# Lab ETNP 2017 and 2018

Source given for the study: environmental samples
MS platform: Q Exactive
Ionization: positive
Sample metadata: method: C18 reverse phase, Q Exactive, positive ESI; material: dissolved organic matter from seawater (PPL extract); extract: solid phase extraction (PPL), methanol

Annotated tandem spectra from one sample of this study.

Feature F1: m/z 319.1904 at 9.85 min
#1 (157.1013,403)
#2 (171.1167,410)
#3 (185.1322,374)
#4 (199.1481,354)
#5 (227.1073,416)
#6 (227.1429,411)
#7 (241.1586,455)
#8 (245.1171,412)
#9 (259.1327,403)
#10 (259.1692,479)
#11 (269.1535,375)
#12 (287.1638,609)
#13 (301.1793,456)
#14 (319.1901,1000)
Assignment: Composition C19H27O4+; not identified further. Estimated probability 1.00.
Peak formulas, by exact mass: m/z 157.1013 C12H13+ | m/z 171.1167 C13H15+ | m/z 185.1322 C14H17+ | m/z 199.1481 C15H19+ | m/z 227.1429 C16H19O+ (C3H8O3 lost) | m/z 241.1586 C17H21O+ (C2H6O3 lost) | m/z 245.1171 C15H17O3+ (C4H10O lost) | m/z 259.1327 C16H19O3+ (C3H8O lost) | m/z 259.1692 C17H23O2+ (C2H4O2 lost) | m/z 269.1535 C18H21O2+ (CH6O2 lost) | m/z 287.1638 C18H23O3+ (CH4O lost) | m/z 301.1793 C19H25O3+ (H2O lost) | m/z 319.1901 precursor

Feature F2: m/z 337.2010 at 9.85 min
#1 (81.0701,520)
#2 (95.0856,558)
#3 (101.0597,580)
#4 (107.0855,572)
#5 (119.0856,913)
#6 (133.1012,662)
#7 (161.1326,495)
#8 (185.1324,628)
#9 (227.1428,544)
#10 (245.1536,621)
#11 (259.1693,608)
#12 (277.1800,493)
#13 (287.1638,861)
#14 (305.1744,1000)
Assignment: Composition C19H29O5+; not identified further. Estimated probability 1.00.
Peak formulas, by exact mass: m/z 81.0701 C6H9+ | m/z 95.0856 C7H11+ | m/z 101.0597 C5H9O2+ | m/z 107.0855 C8H11+ | m/z 119.0856 C9H11+ | m/z 133.1012 C10H13+ | m/z 161.1326 C12H17+ | m/z 185.1324 C14H17+ | m/z 227.1428 C16H19O+ | m/z 245.1536 C16H21O2+ (C3H8O3 lost) | m/z 259.1693 C17H23O2+ (C2H6O3 lost) | m/z 277.1800 C17H25O3+ (C2H4O2 lost) | m/z 287.1638 C18H23O3+ (CH6O2 lost) | m/z 305.1744 C18H25O4+ (CH4O lost)

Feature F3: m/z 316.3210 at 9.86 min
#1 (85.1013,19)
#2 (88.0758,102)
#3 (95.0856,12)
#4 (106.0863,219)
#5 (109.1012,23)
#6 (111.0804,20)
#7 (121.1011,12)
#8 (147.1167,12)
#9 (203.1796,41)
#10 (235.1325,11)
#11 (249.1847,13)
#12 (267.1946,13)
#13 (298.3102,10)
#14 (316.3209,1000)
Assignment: Composition C19H42NO2+; not identified further. Estimated probability 1.00.
Peak formulas, by exact mass: m/z 85.1013 C6H13+ | m/z 95.0856 C7H11+ | m/z 109.1012 C8H13+ | m/z 111.0804 C7H11O+ | m/z 121.1011 C9H13+ | m/z 298.3102 C19H40NO+ (H2O lost) | m/z 316.3209 precursor

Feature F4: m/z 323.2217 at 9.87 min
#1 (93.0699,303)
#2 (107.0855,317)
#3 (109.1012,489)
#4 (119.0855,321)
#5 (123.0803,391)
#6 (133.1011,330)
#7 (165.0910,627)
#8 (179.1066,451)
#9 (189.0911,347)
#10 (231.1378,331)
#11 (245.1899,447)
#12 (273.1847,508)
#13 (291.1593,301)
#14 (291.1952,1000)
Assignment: Composition C19H31O4+; not identified further. Estimated probability 1.00.
Peak formulas, by exact mass: m/z 93.0699 C7H9+ | m/z 107.0855 C8H11+ | m/z 109.1012 C8H13+ | m/z 119.0855 C9H11+ | m/z 123.0803 C8H11O+ | m/z 133.1011 C10H13+ | m/z 165.0910 C10H13O2+ | m/z 179.1066 C11H15O2+ | m/z 245.1899 C17H25O+ (C2H6O3 lost) | m/z 273.1847 C18H25O2+ (CH6O2 lost) | m/z 291.1952 C18H27O3+ (CH4O lost)

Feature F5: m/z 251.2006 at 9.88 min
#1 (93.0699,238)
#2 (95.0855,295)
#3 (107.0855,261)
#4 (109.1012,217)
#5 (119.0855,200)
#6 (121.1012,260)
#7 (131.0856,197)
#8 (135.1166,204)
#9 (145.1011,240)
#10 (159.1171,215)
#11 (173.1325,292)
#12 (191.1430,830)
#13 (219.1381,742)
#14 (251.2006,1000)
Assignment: Composition C16H27O2+; not identified further. Estimated probability 0.99.
Peak formulas, by exact mass: m/z 93.0699 C7H9+ | m/z 95.0855 C7H11+ | m/z 107.0855 C8H11+ | m/z 109.1012 C8H13+ | m/z 119.0855 C9H11+ | m/z 121.1012 C9H13+ | m/z 131.0856 C10H11+ | m/z 135.1166 C10H15+ | m/z 173.1325 C13H17+ (C3H10O2 lost) | m/z 191.1430 C13H19O+ (C3H8O lost) | m/z 251.2006 precursor

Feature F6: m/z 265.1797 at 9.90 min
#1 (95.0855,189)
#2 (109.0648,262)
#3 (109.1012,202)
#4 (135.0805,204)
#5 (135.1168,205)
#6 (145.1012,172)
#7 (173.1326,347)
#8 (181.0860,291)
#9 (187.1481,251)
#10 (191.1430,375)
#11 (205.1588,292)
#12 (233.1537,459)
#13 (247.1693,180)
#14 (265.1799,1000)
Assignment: Ion C16H25O3+, likely [M+H]+ of C16H24O3; structure open. Estimated probability 0.86.
Peak formulas, by exact mass: m/z 95.0855 C7H11+ | m/z 109.0648 C7H9O+ | m/z 109.1012 C8H13+ | m/z 135.0805 C9H11O+ | m/z 135.1168 C10H15+ | m/z 145.1012 C11H13+ | m/z 173.1326 C13H17+ (C3H8O3 lost) | m/z 181.0860 C10H13O3+ (C6H12 lost) | m/z 187.1481 C14H19+ (C2H6O3 lost) | m/z 191.1430 C13H19O+ (C3H6O2 lost) | m/z 205.1588 C14H21O+ (C2H4O2 lost) | m/z 233.1537 C15H21O2+ (CH4O lost) | m/z 247.1693 C16H23O2+ (H2O lost) | m/z 265.1799 precursor

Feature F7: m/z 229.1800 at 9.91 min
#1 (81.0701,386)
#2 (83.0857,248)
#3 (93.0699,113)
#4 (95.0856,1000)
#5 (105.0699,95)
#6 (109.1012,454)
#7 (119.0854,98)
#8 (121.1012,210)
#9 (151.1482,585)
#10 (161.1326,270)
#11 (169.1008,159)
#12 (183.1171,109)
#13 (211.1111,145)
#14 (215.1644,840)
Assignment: Ion C13H25O3+, likely [M+H]+ of C13H24O3; structure open. Class: Fatty Acyls. Estimated probability 0.96.
Peak formulas, by exact mass: m/z 81.0701 C6H9+ | m/z 83.0857 C6H11+ | m/z 93.0699 C7H9+ | m/z 95.0856 C7H11+ | m/z 105.0699 C8H9+ | m/z 109.1012 C8H13+ | m/z 119.0854 C9H11+ | m/z 121.1012 C9H13+ | m/z 151.1482 C11H19+ (C2H6O3 lost) | m/z 161.1326 C12H17+ (CH8O3 lost) | m/z 215.1644 C12H23O3+ (CH2 lost)

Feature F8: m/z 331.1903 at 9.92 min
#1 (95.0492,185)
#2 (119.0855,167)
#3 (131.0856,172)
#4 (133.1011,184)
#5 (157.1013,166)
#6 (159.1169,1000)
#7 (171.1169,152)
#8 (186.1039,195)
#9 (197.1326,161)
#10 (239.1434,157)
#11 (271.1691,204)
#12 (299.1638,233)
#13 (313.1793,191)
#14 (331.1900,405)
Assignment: Composition C20H27O4+; not identified further. Estimated probability 0.99.
Peak formulas, by exact mass: m/z 95.0492 C6H7O+ | m/z 119.0855 C9H11+ | m/z 131.0856 C10H11+ | m/z 133.1011 C10H13+ | m/z 157.1013 C12H13+ | m/z 159.1169 C12H15+ | m/z 171.1169 C13H15+ | m/z 186.1039 C13H14O+• | m/z 197.1326 C15H17+ | m/z 239.1434 C17H19O+ (C3H8O3 lost) | m/z 271.1691 C18H23O2+ (C2H4O2 lost) | m/z 299.1638 C19H23O3+ (CH4O lost) | m/z 313.1793 C20H25O3+ (H2O lost) | m/z 331.1900 precursor
